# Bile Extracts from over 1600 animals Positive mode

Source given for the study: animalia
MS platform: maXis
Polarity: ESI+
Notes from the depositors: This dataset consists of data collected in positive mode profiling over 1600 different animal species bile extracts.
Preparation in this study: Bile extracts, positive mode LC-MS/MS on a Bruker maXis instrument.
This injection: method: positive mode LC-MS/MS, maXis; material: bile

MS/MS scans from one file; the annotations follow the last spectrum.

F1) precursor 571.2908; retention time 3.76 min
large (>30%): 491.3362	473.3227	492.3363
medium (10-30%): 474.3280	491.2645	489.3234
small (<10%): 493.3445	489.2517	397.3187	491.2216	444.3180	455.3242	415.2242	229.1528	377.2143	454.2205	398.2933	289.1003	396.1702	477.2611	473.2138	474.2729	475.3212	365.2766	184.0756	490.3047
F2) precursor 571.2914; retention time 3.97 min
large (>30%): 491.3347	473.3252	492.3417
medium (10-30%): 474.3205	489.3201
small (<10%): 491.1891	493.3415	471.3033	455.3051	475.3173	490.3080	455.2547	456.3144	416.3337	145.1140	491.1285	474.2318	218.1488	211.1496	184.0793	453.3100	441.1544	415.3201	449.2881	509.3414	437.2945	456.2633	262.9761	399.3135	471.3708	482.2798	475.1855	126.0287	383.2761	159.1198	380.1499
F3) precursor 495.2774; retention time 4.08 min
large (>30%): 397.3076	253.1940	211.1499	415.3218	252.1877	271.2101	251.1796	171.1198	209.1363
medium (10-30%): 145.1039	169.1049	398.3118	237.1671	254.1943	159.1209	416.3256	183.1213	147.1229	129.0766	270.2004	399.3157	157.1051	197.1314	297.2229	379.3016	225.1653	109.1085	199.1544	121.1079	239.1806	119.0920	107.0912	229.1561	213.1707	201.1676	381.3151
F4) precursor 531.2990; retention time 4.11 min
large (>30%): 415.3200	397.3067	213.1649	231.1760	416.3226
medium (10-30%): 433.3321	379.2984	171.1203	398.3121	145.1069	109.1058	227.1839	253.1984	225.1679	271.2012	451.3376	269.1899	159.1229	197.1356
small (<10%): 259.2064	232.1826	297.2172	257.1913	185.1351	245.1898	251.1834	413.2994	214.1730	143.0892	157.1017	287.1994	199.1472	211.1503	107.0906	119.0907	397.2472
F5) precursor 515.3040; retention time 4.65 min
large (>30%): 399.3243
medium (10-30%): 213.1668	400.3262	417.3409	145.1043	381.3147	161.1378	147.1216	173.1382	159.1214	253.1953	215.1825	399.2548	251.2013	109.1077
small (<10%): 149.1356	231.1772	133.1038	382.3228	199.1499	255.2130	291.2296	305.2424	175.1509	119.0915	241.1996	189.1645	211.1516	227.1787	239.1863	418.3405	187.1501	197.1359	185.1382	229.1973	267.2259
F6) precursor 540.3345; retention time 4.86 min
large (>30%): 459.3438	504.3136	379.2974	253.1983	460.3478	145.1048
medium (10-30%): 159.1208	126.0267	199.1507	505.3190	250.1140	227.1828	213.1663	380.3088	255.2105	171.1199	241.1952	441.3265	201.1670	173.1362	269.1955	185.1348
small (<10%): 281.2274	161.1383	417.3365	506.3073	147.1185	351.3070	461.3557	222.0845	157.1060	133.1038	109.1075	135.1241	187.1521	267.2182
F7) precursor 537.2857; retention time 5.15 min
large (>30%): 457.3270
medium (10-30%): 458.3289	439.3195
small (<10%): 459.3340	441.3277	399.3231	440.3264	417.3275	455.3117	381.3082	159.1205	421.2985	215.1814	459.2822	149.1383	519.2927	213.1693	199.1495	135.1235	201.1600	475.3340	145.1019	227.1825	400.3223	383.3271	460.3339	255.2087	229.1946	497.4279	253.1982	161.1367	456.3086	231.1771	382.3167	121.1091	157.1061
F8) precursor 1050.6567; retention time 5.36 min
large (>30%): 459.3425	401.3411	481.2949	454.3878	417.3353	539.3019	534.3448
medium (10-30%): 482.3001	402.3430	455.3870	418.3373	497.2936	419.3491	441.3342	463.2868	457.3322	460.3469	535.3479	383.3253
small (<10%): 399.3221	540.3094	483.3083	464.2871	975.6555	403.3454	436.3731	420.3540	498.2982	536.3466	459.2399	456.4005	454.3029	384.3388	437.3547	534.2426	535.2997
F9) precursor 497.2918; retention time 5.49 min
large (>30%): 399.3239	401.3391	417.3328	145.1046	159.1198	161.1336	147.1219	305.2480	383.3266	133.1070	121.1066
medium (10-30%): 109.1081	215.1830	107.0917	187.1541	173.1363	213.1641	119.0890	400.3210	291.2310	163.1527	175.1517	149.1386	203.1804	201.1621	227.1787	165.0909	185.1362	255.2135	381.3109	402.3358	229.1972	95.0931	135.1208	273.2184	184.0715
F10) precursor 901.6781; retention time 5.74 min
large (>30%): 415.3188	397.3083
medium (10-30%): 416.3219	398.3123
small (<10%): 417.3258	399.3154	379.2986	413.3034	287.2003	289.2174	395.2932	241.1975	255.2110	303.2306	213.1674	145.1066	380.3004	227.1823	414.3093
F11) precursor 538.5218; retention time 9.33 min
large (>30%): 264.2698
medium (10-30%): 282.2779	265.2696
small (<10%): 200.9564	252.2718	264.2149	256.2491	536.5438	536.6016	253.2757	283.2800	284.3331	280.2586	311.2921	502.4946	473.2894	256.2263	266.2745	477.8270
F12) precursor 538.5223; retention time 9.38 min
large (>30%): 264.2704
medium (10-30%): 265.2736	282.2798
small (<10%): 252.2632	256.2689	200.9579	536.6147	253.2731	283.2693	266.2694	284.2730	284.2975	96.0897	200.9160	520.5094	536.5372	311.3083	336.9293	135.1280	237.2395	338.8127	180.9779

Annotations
F1 (571.2908): Likely formula C27H48O9S ([M+Na]+, ion C27H48NaO9S+). Likely class: Steroids and steroid derivatives. Confidence 0.95.
Possible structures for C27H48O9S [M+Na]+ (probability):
5beta-scymnol sulfate, CC(CCC(O)C(CO)COS(=O)(=O)O)C1CCC2C3C(O)CC4CC(O)CCC4(C)C3CC(O)C12C 30%
something else 70%
Annotated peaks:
491.3362 = C27H48NaO6+ (SO3 lost)
473.3227 = C27H46NaO5+ (H2O4S lost)
F2 (571.2914): Likely formula C27H48O9S ([M+Na]+, ion C27H48NaO9S+).
Possible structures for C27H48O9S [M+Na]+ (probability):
5beta-scymnol sulfate, CC(CCC(O)C(CO)COS(=O)(=O)O)C1CCC2C3C(O)CC4CC(O)CCC4(C)C3CC(O)C12C 30%
something else 70%
Annotated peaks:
491.3347 = C27H48NaO6+ (SO3 lost)
489.3201 = C27H46NaO6+ (H2O3S lost)
473.3252 = C27H46NaO5+ (H2O4S lost)
F3 (495.2774): Ion formula probably C27H43O6S+. Another ion of the same compound would help confirm this.
Annotated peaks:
415.3218 = C27H43O3+ (SO3 lost)
397.3076 = C27H41O2+ (H2O4S lost)
379.3016 = C24H43OS+
271.2101 = C16H31OS+
253.1940 = C19H25+
251.1796 = C19H23+
229.1561 = C16H21O+
211.1499 = C13H23S+
201.1676 = C12H25S+
197.1314 = C15H17+
183.1213 = C11H19S+
171.1198 = C10H19S+
169.1049 = C10H17S+
159.1209 = C9H19S+
157.1051 = C9H17S+
145.1039 = C8H17S+
F4 (531.2990): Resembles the [M+H-H2O]+ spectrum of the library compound (CC(CCCC(C)(O)COS(=O)(=O)O)C1CCC2C3C(O)CC4CC(O)CCC4(C)C3CC(O)C12C, m/z 515.3037); the precursor differs by +O. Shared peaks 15, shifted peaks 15. Ion formula C27H47O8S+. The formula is firmer than the structure.
Annotated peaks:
433.3321 = C27H45O4+ (H2O4S lost)
415.3200 = C24H47O3S+
287.1994 = C19H27O2+
269.1899 = C19H25O+
253.1984 = C16H29S+
227.1839 = C14H27S+
225.1679 = C14H25S+
199.1472 = C15H19+
185.1351 = C11H21S+
171.1203 = C10H19S+
157.1017 = C12H13+
F5 (515.3040): C27H48O8S, seen as [M+H-H2O]+. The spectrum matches CARP toxin, C(CCC(CO)COS(=O)(=O)O)C(C)C1CCC2C3C(O)CC4CC(O)CCC4(C)C3CC(O)C12C (MSI level 2).
Annotated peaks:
381.3147 = C24H45OS+
291.2296 = C19H31O2+
255.2130 = C16H31S+
253.1953 = C19H25+
251.2013 = C16H27O2+
241.1996 = C15H29S+
231.1772 = C13H27OS+
227.1787 = C17H23+
215.1825 = C13H27S+
213.1668 = C13H25S+
199.1499 = C12H23S+
189.1645 = C14H21+
187.1501 = C11H23S+
175.1509 = C10H23S+
159.1214 = C9H19S+
145.1043 = C8H17S+
133.1038 = C7H17S+
F6 (540.3345): Composition C29H50NO6S+; not identified further.
Annotated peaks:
504.3136 = C29H46NO4S+ (2 H2O lost)
459.3438 = C29H47O4+ (H3NO2S lost)
379.2974 = C27H39O+
269.1955 = C16H29OS+
255.2105 = C19H27+
253.1983 = C16H29S+
241.1952 = C18H25+
227.1828 = C14H27S+
213.1663 = C13H25S+
201.1670 = C12H25S+
199.1507 = C12H23S+
187.1521 = C11H23S+
185.1348 = C11H21S+
173.1362 = C10H21S+
171.1199 = C10H19S+
159.1208 = C9H19S+
147.1185 = C8H19S+
145.1048 = C8H17S+
133.1038 = C7H17S+
F7 (537.2857): Likely formula C27H46O7S ([M+Na]+, ion C27H46NaO7S+).
Annotated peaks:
457.3270 = C27H46NaO4+ (SO3 lost)
439.3195 = C27H44NaO3+ (H2O4S lost)
399.3231 = C25H44NaO2+
F8 (1050.6567): Likely formula C27H48O7S ([2M+NH4]+, ion C54H100NO14S2+). Likely class: Steroids and steroid derivatives. Another ion of the same compound would help confirm this.
Annotated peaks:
975.6555 = C53H99O11S2+ (CHNO3 lost)
459.3425 = C29H47O4+
454.3878 = C27H52NO4+
441.3342 = C29H45O3+
419.3491 = C27H47O3+
399.3221 = C27H43O2+
F9 (497.2918): Composition C27H45O6S+; not identified further. Likely class: Steroids and steroid derivatives. Confidence 0.96.
Annotated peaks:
417.3328 = C27H45O3+ (SO3 lost)
401.3391 = C27H45O2+ (O4S lost)
399.3239 = C27H43O2+ (H2O4S lost)
291.2310 = C19H31O2+
273.2184 = C19H29O+
255.2135 = C16H31S+
229.1972 = C14H29S+
227.1787 = C17H23+
215.1830 = C13H27S+
213.1641 = C16H21+
203.1804 = C15H23+
201.1621 = C15H21+
185.1362 = C11H21S+
175.1517 = C10H23S+
173.1363 = C10H21S+
165.0909 = C10H13O2+
161.1336 = C12H17+
159.1198 = C9H19S+
145.1046 = C8H17S+
119.0890 = C6H15S+
F10 (901.6781): Composition C54H93O10+; not identified further. Confidence 0.98.
Possible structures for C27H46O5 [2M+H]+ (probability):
trihydroxycholestanoic acid, CC(CCCC(C)C1CCC2C3C(O)CC4CC(O)CCC4(C)C3CC(O)C12C)C(=O)O 30%
CCC1C(O)C2C(CC(O)C3(C)C(C(C)CC(C)C(=O)O)CCC23)C2(C)CCC(O)CC12 6%
CC(CCCC(C)C1CC(O)C2C3C(O)CC4CC(O)CCC4(C)C3CCC12C)C(=O)O 4%
something else 60%
Annotated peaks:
415.3188 = C27H43O3+
397.3083 = C27H41O2+
F11 (538.5218): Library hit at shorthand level: Cer 18:1;O2/16:0 | C34H67NO3 | [M+H]+.
Annotated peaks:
502.4946 = C34H64NO+ (2 H2O lost)
282.2779 = C18H36NO+
264.2698 = C18H34N+
F12 (538.5223): C34H67NO3, seen as [M+H]+: Cer 18:1;O2/16:0. Double-bond positions are not determined.
Annotated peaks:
282.2798 = C18H36NO+
264.2704 = C18H34N+
